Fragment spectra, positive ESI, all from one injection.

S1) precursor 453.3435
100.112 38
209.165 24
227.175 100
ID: Composition C24H45N4O4+; not identified further. Estimated probability 0.91. RT = 2.9 min.
Peak formulas, by exact mass: 100.112 C6H14N+; 209.165 C12H21N2O+; 227.175 C12H23N2O2+

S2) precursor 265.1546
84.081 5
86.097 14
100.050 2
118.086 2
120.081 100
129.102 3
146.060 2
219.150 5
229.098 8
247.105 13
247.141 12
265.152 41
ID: Ion C14H21N2O3+, likely [M+H]+ of C14H20N2O3; structure open. Estimated probability 0.94. RT = 2.9 min.
Peak formulas, by exact mass: 84.081 C5H10N+; 86.097 C5H12N+; 120.081 C8H10N+; 219.150 C13H19N2O+

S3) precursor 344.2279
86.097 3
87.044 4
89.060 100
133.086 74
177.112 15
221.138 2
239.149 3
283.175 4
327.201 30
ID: C14H30O8, seen as [M+NH4]+; assigned to heptaethylene glycol, OCCOCCOCCOCCOCCOCCOCCO. Class: Organooxygen compounds. Estimated probability 0.96. RT = 2.9 min.
Peak formulas, by exact mass: 89.060 C4H9O2+ (piece *CCOCCO); 133.086 C6H13O3+ (piece *CCOCCOCCO); 177.112 C8H17O4+ (piece *CCOCCOCCOCCO); 327.201 C14H31O8+
Candidates for C14H30O8 [M+NH4]+, with the chance of each: heptaethylene glycol, OCCOCCOCCOCCOCCOCCOCCO 0.96; something else 0.04

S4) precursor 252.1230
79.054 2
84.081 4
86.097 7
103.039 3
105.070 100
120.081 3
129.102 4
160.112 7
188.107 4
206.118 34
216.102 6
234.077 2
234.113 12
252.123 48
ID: Ion C13H18NO4+, likely [M+H]+ of C13H17NO4; structure open. Estimated probability 0.96. RT = 3.0 min.
Peak formulas, by exact mass: 84.081 C5H10N+; 86.097 C5H12N+; 105.070 C8H9+; 160.112 C11H14N+; 188.107 C12H14NO+; 206.118 C12H16NO2+; 216.102 C13H14NO2+; 234.113 C13H16NO3+; 252.123 C13H18NO4+ precursor
Candidates for C13H17NO4 [M+H]+, with the chance of each: 2-(2-phenylethylamino)pentanedioic acid, O=C(O)CCC(NCCc1ccccc1)C(=O)O (in silico) 0.10; something else 0.90

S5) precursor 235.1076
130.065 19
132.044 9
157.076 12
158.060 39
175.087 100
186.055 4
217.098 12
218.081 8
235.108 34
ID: Ion C12H15N2O3+, likely [M+H]+ of C12H14N2O3; structure open. Estimated probability 0.93. RT = 3.0 min.
Peak formulas, by exact mass: 130.065 C9H8N+; 132.044 C8H6NO+; 157.076 C10H9N2+; 158.060 C10H8NO+; 175.087 C10H11N2O+; 217.098 C12H13N2O2+; 218.081 C12H12NO3+; 235.108 C12H15N2O3+ precursor
Candidates for C12H14N2O3 [M+H]+, with the chance of each: COC(=O)C(N)CC1C(=O)Nc2ccccc21 (in silico) 0.15; COC(=O)CC1c2ccccc2NC(=O)C1N 0.05; COC(=O)C1CC2c3ccccc3NOC2N1 0.05; COC(=O)C1CC2(O)c3ccccc3NC2N1 0.05; something else 0.70

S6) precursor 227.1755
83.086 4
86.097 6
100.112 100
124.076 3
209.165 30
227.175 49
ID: Composition C12H23N2O2+; not identified further. Estimated probability 1.00. RT = 3.1 min.
Peak formulas, by exact mass: 83.086 C6H11+; 86.097 C5H12N+; 100.112 C6H14N+; 209.165 C12H21N2O+; 227.175 C12H23N2O2+ precursor

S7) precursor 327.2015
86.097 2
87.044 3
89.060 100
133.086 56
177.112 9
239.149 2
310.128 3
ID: C14H30O8, seen as [M+H]+; assigned to heptaethylene glycol, OCCOCCOCCOCCOCCOCCOCCO. Estimated probability 0.94. RT = 3.1 min.
Peak formulas, by exact mass: 89.060 C4H9O2+ (piece *CCOCCO); 133.086 C6H13O3+ (piece *CCOCCOCCO); 177.112 C8H17O4+ (piece *CCOCCOCCOCCO)
Candidates for C14H30O8 [M+H]+, with the chance of each: heptaethylene glycol, OCCOCCOCCOCCOCCOCCOCCO 0.94; something else 0.06

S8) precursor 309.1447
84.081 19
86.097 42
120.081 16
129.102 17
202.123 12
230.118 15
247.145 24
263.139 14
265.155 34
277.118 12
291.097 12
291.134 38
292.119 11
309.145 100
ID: Composition C15H21N2O5+; not identified further. Estimated probability 1.00. RT = 3.2 min.
Peak formulas, by exact mass: 84.081 C5H10N+; 86.097 C5H12N+; 120.081 C8H10N+; 129.102 C6H13N2O+; 202.123 C13H16NO+; 230.118 C14H16NO2+; 247.145 C14H19N2O2+; 263.139 C14H19N2O3+; 265.155 C14H21N2O3+; 277.118 C14H17N2O4+; 291.134 C15H19N2O4+; 292.119 C15H18NO5+; 309.145 C15H21N2O5+ precursor

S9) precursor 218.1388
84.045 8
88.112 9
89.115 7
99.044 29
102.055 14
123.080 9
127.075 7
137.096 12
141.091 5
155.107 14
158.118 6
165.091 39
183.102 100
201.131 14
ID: Composition C10H20NO4+; not identified further. Estimated probability 1.00. RT = 3.2 min.
Peak formulas, by exact mass: 99.044 C5H7O2+; 123.080 C8H11O+; 127.075 C7H11O2+; 137.096 C9H13O+; 141.091 C8H13O2+; 155.107 C9H15O2+; 158.118 C8H16NO2+; 165.091 C10H13O2+; 183.102 C10H15O3+

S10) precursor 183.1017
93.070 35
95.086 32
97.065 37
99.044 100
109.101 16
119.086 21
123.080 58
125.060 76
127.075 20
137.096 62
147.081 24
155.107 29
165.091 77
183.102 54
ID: Composition C10H15O3+; not identified further. May be an in-source fragment. Estimated probability 1.00. RT = 3.2 min.
Peak formulas, by exact mass: 93.070 C7H9+; 95.086 C7H11+; 97.065 C6H9O+; 99.044 C5H7O2+; 109.101 C8H13+; 119.086 C9H11+; 123.080 C8H11O+; 125.060 C7H9O2+; 127.075 C7H11O2+; 137.096 C9H13O+; 147.081 C10H11O+; 155.107 C9H15O2+; 165.091 C10H13O2+; 183.102 C10H15O3+ precursor

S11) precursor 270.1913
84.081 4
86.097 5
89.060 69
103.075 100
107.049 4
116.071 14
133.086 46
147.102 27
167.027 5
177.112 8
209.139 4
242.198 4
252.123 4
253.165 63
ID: C11H24O6, seen as [M+NH4]+; assigned to 2,5,8,11,14-Pentaoxahexadecan-16-ol, COCCOCCOCCOCCOCCO. Estimated probability 0.93. RT = 3.3 min.
Peak formulas, by exact mass: 89.060 C4H9O2+; 103.075 C5H11O2+ (piece *CCOCCOC); 133.086 C6H13O3+; 147.102 C7H15O3+ (piece *CCOCCOCCOC); 177.112 C8H17O4+; 253.165 C11H25O6+
Candidates for C11H24O6 [M+NH4]+, with the chance of each: 2,5,8,11,14-Pentaoxahexadecan-16-ol, COCCOCCOCCOCCOCCO 0.93; something else 0.07

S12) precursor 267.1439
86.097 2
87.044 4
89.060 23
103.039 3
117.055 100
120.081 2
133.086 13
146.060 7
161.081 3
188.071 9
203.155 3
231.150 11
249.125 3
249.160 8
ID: Ion C11H23O7+, likely [M+H]+ of C11H22O7; structure open. Class: Carboxylic acids and derivatives. Estimated probability 0.98. RT = 3.3 min.
Peak formulas, by exact mass: 87.044 C4H7O2+; 89.060 C4H9O2+; 117.055 C5H9O3+; 133.086 C6H13O3+
Candidates for C11H22O7 [M+H]+, with the chance of each: COC(=O)COCCOCCOCCOCCO 0.22; something else 0.78

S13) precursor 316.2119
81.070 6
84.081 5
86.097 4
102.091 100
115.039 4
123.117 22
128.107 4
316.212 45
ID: Ion C16H30NO5+, likely [M+H]+ of C16H29NO5; structure open. Estimated probability 0.91. RT = 3.3 min.
Peak formulas, by exact mass: 81.070 C6H9+; 84.081 C5H10N+; 86.097 C5H12N+; 102.091 C5H12NO+; 115.039 C5H7O3+; 123.117 C9H15+; 316.212 C16H30NO5+ precursor
Candidates for C16H29NO5 [M+H]+, with the chance of each: COC(=O)CCC(=O)OCCN1C(C)(C)CC(O)CC1(C)C 0.09; CC1(C)CC(OC(=O)CCCC(=O)O)CC(C)(C)N1CCO (in silico) 0.03; COC(=O)CCC(=O)OC1CC(C)(C)N(CCO)C(C)(C)C1 (in silico) 0.03; something else 0.85

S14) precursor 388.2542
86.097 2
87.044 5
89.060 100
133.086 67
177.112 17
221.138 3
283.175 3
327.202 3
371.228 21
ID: C16H34O9, seen as [M+NH4]+; assigned to Octaethylene glycol, OCCOCCOCCOCCOCCOCCOCCOCCO. Class: Organooxygen compounds. Estimated probability 0.91. RT = 3.4 min.
Peak formulas, by exact mass: 87.044 C4H7O2+; 89.060 C4H9O2+ (piece *CCOCCO); 133.086 C6H13O3+ (piece *CCOCCOCCO); 177.112 C8H17O4+ (piece *CCOCCOCCOCCO); 371.228 C16H35O9+
Candidates for C16H34O9 [M+NH4]+, with the chance of each: Octaethylene glycol, OCCOCCOCCOCCOCCOCCOCCOCCO 0.91; something else 0.09

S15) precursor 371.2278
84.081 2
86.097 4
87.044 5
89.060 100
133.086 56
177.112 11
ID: C16H34O9, seen as [M+H]+; assigned to Octaethylene glycol, OCCOCCOCCOCCOCCOCCOCCOCCO. Estimated probability 0.92. RT = 3.5 min.
Peak formulas, by exact mass: 87.044 C4H7O2+; 89.060 C4H9O2+ (piece *CCOCCO); 133.086 C6H13O3+ (piece *CCOCCOCCO); 177.112 C8H17O4+ (piece *CCOCCOCCOCCO)
Candidates for C16H34O9 [M+H]+, with the chance of each: Octaethylene glycol, OCCOCCOCCOCCOCCOCCOCCOCCO 0.92; something else 0.08

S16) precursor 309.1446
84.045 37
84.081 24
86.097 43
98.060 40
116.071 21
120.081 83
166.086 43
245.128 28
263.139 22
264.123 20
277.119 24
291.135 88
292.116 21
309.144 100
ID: Ion C15H21N2O5+, likely [M+H]+ of C15H20N2O5; structure open. Estimated probability 0.97. RT = 3.5 min.
Peak formulas, by exact mass: 84.045 C4H6NO+; 84.081 C5H10N+; 86.097 C5H12N+; 98.060 C5H8NO+; 116.071 C5H10NO2+; 120.081 C8H10N+; 166.086 C9H12NO2+; 245.128 C14H17N2O2+; 263.139 C14H19N2O3+; 264.123 C14H18NO4+; 277.119 C14H17N2O4+; 291.135 C15H19N2O4+; 309.144 C15H21N2O5+ precursor

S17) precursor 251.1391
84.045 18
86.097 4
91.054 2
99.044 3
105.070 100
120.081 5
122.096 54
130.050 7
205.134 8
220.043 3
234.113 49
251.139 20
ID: Ion C13H19N2O3+, likely [M+H]+ of C13H18N2O3; structure open. Estimated probability 0.99. RT = 3.6 min.
Peak formulas, by exact mass: 84.045 C4H6NO+; 86.097 C5H12N+; 105.070 C8H9+; 120.081 C8H10N+; 122.096 C8H12N+; 130.050 C5H8NO3+; 205.134 C12H17N2O+; 234.113 C13H16NO3+; 251.139 C13H19N2O3+ precursor
Candidates for C13H18N2O3 [M+H]+, with the chance of each: 2-amino-5-oxo-5-(2-phenylethylamino)pentanoic acid, NC(CCC(=O)NCCc1ccccc1)C(=O)O (in silico) 0.23; something else 0.77

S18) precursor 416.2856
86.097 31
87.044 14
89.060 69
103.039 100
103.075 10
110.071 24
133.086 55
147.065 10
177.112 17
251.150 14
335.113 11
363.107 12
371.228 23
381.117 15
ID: Composition C18H42NO9+; not identified further. Estimated probability 0.97. RT = 3.6 min.
Peak formulas, by exact mass: 87.044 C4H7O2+; 89.060 C4H9O2+; 103.039 C4H7O3+; 103.075 C5H11O2+; 133.086 C6H13O3+; 147.065 C6H11O4+; 177.112 C8H17O4+; 371.228 C16H35O9+

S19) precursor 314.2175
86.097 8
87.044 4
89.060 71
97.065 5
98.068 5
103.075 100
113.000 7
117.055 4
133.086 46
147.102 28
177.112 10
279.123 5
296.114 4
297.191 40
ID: Ion C13H32NO7+, likely [M+NH4]+ of C13H28O7; structure open. Estimated probability 0.98. RT = 3.6 min.
Peak formulas, by exact mass: 87.044 C4H7O2+; 89.060 C4H9O2+; 97.065 C6H9O+; 103.075 C5H11O2+; 133.086 C6H13O3+; 147.102 C7H15O3+; 297.191 C13H29O7+
Candidates for C13H28O7 [M+NH4]+, with the chance of each: hexaethylene glycol monomethyl ether, COCCOCCOCCOCCOCCOCCO 0.46; something else 0.54

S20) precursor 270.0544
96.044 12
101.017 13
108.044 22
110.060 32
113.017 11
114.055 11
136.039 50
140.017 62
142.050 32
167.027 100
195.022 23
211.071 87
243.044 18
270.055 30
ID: Ion C10H12N3O4S+, likely [M+H]+ of C10H11N3O4S; structure open. Class: Carboxylic acids and derivatives. Estimated probability 0.72. RT = 3.6 min.
Peak formulas, by exact mass: 96.044 C5H6NO+; 101.017 C3H5N2S+; 108.044 C6H6NO+; 110.060 C6H8NO+; 113.017 C4H5N2S+; 114.055 C5H8NO2+; 136.039 C7H6NO2+; 140.017 C6H6NOS+; 142.050 C6H8NO3+; 167.027 C7H7N2OS+; 195.022 C8H7N2O2S+; 211.071 C9H11N2O4+; 243.044 C9H11N2O4S+; 270.055 C10H12N3O4S+ precursor

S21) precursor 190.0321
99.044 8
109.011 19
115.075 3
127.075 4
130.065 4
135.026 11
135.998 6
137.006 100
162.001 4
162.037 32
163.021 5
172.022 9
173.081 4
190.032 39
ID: Best ion formula, uncertain: C10H8NOS+. Estimated probability 0.80. RT = 3.7 min.
Peak formulas, by exact mass: 109.011 C6H5S+; 135.026 C8H7S+; 137.006 C7H5OS+; 162.037 C9H8NS+; 163.021 C9H7OS+; 172.022 C10H6NS+; 190.032 C10H8NOS+ precursor

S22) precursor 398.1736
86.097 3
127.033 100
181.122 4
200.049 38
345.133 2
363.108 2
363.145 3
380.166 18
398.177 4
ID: Unknown. RT = 3.7 min

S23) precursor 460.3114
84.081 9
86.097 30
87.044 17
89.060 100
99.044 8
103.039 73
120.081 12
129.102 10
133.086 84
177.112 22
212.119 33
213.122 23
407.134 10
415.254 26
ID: Composition C20H46NO10+; not identified further. Estimated probability 0.91. RT = 3.9 min.
Peak formulas, by exact mass: 87.044 C4H7O2+; 89.060 C4H9O2+; 99.044 C5H7O2+; 103.039 C4H7O3+; 133.086 C6H13O3+; 177.112 C8H17O4+; 415.254 C18H39O10+

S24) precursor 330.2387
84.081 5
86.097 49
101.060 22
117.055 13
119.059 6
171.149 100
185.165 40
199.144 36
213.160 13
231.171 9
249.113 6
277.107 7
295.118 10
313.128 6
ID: Ion C16H32N3O4+, likely [M+H]+ of C16H31N3O4; structure open. Estimated probability 0.94. RT = 3.9 min.
Peak formulas, by exact mass: 84.081 C5H10N+; 86.097 C5H12N+; 101.060 C5H9O2+; 117.055 C5H9O3+; 171.149 C9H19N2O+; 185.165 C10H21N2O+; 199.144 C10H19N2O2+; 213.160 C11H21N2O2+; 231.171 C11H23N2O3+
Candidates for C16H31N3O4 [M+H]+, with the chance of each: Val-Val-Ile, CCC(C)C(NC(=O)C(NC(=O)C(N)C(C)C)C(C)C)C(=O)O 0.25; Val-Val-Leu, CC(C)CC(NC(=O)C(NC(=O)C(N)C(C)C)C(C)C)C(=O)O 0.16; something else 0.59

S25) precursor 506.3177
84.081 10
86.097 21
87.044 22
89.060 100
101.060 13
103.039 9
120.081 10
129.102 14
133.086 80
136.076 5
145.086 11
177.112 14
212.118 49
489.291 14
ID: Composition C21H48NO12+; not identified further. Estimated probability 1.00. RT = 3.9 min.
Peak formulas, by exact mass: 87.044 C4H7O2+; 89.060 C4H9O2+; 101.060 C5H9O2+; 103.039 C4H7O3+; 133.086 C6H13O3+; 145.086 C7H13O3+; 177.112 C8H17O4+; 489.291 C21H45O12+

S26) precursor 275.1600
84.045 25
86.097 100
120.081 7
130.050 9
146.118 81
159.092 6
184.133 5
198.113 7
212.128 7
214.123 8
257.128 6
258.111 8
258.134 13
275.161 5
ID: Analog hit: gamma-Glutamylleucine | CC(C)CC(N=C(O)CCC(N)C(=O)O)C(=O)O | [M+H]+ | delta +14.0157 | +CH2. (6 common, 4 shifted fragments) So [M+H]+ of C12H22N2O5. Most simply one more CH2 (methylated form or homolog), position undetermined. The scaffold is a hypothesis. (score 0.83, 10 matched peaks). RT = 3.9 min.
Peak formulas, by exact mass: 84.045 C4H6NO+; 86.097 C5H12N+; 130.050 C5H8NO3+; 146.118 C7H16NO2+; 184.133 C10H18NO2+; 198.113 C10H16NO3+; 212.128 C11H18NO3+; 258.134 C12H20NO5+; 275.161 C12H23N2O5+ precursor

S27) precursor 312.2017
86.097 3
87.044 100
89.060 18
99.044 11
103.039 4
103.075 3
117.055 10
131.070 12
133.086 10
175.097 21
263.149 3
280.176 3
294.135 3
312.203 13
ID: Ion C13H30NO7+, likely [M+NH4]+ of C13H26O7; structure open. Class: Organooxygen compounds. Estimated probability 0.95. RT = 4.0 min.
Peak formulas, by exact mass: 87.044 C4H7O2+; 89.060 C4H9O2+; 99.044 C5H7O2+; 117.055 C5H9O3+; 131.070 C6H11O3+; 133.086 C6H13O3+; 312.203 C13H30NO7+ precursor
Candidates for C13H26O7 [M+NH4]+, with the chance of each: COCCOCCOCCOCCOCCOC(C)=O 0.18; 2-methoxy-1,4,7,10,13,16-hexaoxacyclooctadecane, COC1COCCOCCOCCOCCOCCO1 0.07; COCCOCCOCCOCCOCCOCC=O 0.03; something else 0.72

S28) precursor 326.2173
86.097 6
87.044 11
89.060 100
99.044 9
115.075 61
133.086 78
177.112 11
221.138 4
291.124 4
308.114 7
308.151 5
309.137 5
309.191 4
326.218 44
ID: Ion C14H32NO7+, likely [M+NH4]+ of C14H28O7; structure open. Estimated probability 0.98. RT = 4.1 min.
Peak formulas, by exact mass: 87.044 C4H7O2+; 89.060 C4H9O2+; 99.044 C5H7O2+; 115.075 C6H11O2+; 133.086 C6H13O3+; 177.112 C8H17O4+; 221.138 C10H21O5+; 309.191 C14H29O7+; 326.218 C14H32NO7+ precursor
Candidates for C14H28O7 [M+NH4]+, with the chance of each: C=COCCOCCOCCOCCOCCOCCO 0.13; 21-Crown-7, C1COCCOCCOCCOCCOCCOCCO1 0.03; something else 0.84

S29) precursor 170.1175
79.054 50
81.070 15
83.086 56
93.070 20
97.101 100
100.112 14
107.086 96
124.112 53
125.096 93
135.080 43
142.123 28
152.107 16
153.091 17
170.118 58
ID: Composition C9H16NO2+; not identified further. Estimated probability 1.00. RT = 4.1 min.
Peak formulas, by exact mass: 79.054 C6H7+; 81.070 C6H9+; 83.086 C6H11+; 93.070 C7H9+; 97.101 C7H13+; 100.112 C6H14N+; 107.086 C8H11+; 124.112 C8H14N+; 125.096 C8H13O+; 135.080 C9H11O+; 142.123 C8H16NO+; 152.107 C9H14NO+; 153.091 C9H13O2+; 170.118 C9H16NO2+ precursor
Candidates for C9H17NO3 [M+H-H2O]+, with the chance of each: 9-amino-9-oxononanoic acid, NC(=O)CCCCCCCC(=O)O 0.10; something else 0.90

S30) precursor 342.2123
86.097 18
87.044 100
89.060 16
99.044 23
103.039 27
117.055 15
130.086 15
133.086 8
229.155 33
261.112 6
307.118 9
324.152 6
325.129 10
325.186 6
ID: Ion C14H32NO8+, likely [M+NH4]+ of C14H28O8; structure open. Estimated probability 0.94. RT = 4.1 min.
Peak formulas, by exact mass: 87.044 C4H7O2+; 89.060 C4H9O2+; 99.044 C5H7O2+; 103.039 C4H7O3+; 117.055 C5H9O3+; 133.086 C6H13O3+; 325.186 C14H29O8+

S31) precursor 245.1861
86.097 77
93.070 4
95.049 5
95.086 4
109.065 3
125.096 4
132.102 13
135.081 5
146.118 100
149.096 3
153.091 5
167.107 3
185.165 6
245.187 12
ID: Ion C12H25N2O3+, likely [M+H]+ of C12H24N2O3; structure open. Estimated probability 0.95. RT = 4.2 min.
Peak formulas, by exact mass: 86.097 C5H12N+; 95.049 C6H7O+; 95.086 C7H11+; 125.096 C8H13O+; 132.102 C6H14NO2+; 135.081 C9H11O+; 146.118 C7H16NO2+; 153.091 C9H13O2+; 185.165 C10H21N2O+; 245.187 C12H25N2O3+ precursor
Candidates for C12H24N2O3 [M+H]+, with the chance of each: COC(=O)C(CC(C)C)NC(=O)C(N)C(C)C 0.12; something else 0.88

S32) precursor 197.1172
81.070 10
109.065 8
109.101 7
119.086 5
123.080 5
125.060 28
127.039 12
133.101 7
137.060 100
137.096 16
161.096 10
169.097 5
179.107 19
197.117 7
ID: Composition C11H17O3+; not identified further. Estimated probability 1.00. RT = 4.2 min.
Peak formulas, by exact mass: 81.070 C6H9+; 109.065 C7H9O+; 109.101 C8H13+; 119.086 C9H11+; 123.080 C8H11O+; 125.060 C7H9O2+; 127.039 C6H7O3+; 133.101 C10H13+; 137.060 C8H9O2+; 137.096 C9H13O+; 161.096 C11H13O+; 179.107 C11H15O2+; 197.117 C11H17O3+ precursor

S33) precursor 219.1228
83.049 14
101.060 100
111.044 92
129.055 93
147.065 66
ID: Ion C10H19O5+, likely [M+H]+ of C10H18O5; structure open. Estimated probability 0.97. RT = 4.2 min.
Peak formulas, by exact mass: 83.049 C5H7O+; 101.060 C5H9O2+; 111.044 C6H7O2+; 129.055 C6H9O3+; 147.065 C6H11O4+
Candidates for C10H18O5 [M+H]+, with the chance of each: 6-(2-hydroxybutoxy)-6-oxohexanoic acid, CCC(O)COC(=O)CCCCC(=O)O 0.07; 6-(3-hydroxybutoxy)-6-oxohexanoic acid, CC(O)CCOC(=O)CCCCC(=O)O 0.06; AA-BD linear, O=C(O)CCCCC(=O)OCCCCO 0.05; something else 0.82

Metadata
Source given for the study: environmental samples
Acquired on: Q Exactive
Study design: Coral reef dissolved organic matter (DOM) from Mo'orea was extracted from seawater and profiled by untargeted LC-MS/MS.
Setting: coral reef, Mo'orea
Method: Q Exactive LC-MS/MS, PPL extract
Material: seawater DOM (PPL extract)
Dataset: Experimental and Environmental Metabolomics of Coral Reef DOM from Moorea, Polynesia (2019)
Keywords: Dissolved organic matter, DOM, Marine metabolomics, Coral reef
